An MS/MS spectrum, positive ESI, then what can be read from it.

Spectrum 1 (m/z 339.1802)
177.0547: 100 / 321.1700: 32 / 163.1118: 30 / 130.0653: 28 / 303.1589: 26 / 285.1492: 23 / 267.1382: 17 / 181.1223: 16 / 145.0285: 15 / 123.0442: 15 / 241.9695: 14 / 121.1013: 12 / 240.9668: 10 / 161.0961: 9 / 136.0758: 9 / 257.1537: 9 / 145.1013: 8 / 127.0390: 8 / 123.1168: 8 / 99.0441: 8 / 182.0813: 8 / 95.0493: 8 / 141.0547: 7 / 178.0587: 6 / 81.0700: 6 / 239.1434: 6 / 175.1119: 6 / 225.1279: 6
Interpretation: Peaks explained: 321.1700 C18H25O5+, 303.1589 C18H23O4+, 177.0547 C10H9O3+, 163.1118 C11H15O+. Tentative composition C18H27O6+. RT = 3.7 min

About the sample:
Acquired on: Q Exactive
Run type: blank
Method: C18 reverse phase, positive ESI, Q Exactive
Project: Chemical and Genetic Fungal Diversity
Accession: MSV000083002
